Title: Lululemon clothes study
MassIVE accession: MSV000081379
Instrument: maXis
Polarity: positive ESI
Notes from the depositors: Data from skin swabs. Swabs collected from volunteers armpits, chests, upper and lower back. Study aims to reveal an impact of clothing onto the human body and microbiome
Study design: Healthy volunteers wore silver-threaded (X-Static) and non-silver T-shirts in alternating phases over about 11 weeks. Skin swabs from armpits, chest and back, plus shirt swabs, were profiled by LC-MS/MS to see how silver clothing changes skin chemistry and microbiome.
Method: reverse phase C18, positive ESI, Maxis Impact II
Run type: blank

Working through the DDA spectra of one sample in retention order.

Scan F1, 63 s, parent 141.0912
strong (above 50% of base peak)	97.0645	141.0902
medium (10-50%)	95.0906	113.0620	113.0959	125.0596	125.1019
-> The ion is C8H13O2+. Estimated probability 0.97.
Fragment ions: 141.0902 = C8H13O2+ (precursor) | 125.0596 = C7H9O2+ | 113.0959 = C7H13O+ | 97.0645 = C6H9O+

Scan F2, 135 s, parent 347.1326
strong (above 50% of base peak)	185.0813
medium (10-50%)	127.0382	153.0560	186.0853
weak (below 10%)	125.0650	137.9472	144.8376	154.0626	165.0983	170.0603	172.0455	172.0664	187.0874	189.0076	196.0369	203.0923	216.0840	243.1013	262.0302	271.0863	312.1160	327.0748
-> Likely formula C15H22O9 ([M+H]+, ion C15H23O9+). Estimated probability 0.98.
Fragment ions: 185.0813 = C9H13O4+ | 153.0560 = C8H9O3+ | 127.0382 = C6H7O3+

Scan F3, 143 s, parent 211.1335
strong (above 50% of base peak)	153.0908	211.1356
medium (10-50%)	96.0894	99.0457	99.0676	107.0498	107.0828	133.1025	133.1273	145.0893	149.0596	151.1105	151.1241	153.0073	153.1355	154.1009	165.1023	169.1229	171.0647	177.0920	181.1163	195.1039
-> The ion is C12H19O3+. Estimated probability 0.93.
Fragment ions: 195.1039 = C11H15O3+ | 177.0920 = C11H13O2+ | 169.1229 = C10H17O2+ | 153.0908 = C9H13O2+ | 151.1105 = C10H15O+ | 149.0596 = C9H9O2+ | 133.1025 = C10H13+ | 107.0498 = C7H7O+ | 99.0457 = C5H7O2+
Candidates for C12H18O3 [M+H]+, with the chance of each: 3-[(E)-oct-1-enyl]oxolane-2,5-dione, CCCCCCC=CC1CC(=O)OC1=O 14% | C=CCC1C=CC2OC(C)(C)OCC2O1 5% | 5,5-dimethyl-2-(3-oxobutyl)cyclohexane-1,3-dione, CC(=O)CCC1C(=O)CC(C)(C)CC1=O 4% | other 77%

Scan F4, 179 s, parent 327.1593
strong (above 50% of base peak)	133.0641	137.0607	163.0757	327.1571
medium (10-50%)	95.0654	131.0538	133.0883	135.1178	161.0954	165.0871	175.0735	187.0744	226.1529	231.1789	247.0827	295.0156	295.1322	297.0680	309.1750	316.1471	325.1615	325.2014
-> The ion is C20H23O4+. Possibly formed in the source. Estimated probability 0.99.
Fragment ions: 327.1571 = C20H23O4+ (precursor) | 295.1322 = C19H19O3+ | 187.0744 = C12H11O2+ | 175.0735 = C11H11O2+ | 163.0757 = C10H11O2+ | 161.0954 = C11H13O+ | 137.0607 = C8H9O2+ | 135.1178 = C10H15+ | 133.0641 = C9H9O+

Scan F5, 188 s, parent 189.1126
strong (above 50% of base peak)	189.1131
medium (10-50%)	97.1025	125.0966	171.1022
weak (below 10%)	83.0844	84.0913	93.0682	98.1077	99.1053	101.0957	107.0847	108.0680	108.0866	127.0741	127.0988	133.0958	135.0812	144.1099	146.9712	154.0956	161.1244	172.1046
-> The ion is C9H17O4+. Estimated probability 0.99.
Fragment ions: 189.1131 = C9H17O4+ (precursor) | 171.1022 = C9H15O3+ | 135.0812 = C9H11O+ | 127.0741 = C7H11O2+ | 125.0966 = C8H13O+ | 107.0847 = C8H11+ | 101.0957 = C6H13O+ | 97.1025 = C7H13+ | 93.0682 = C7H9+ | 83.0844 = C6H11+
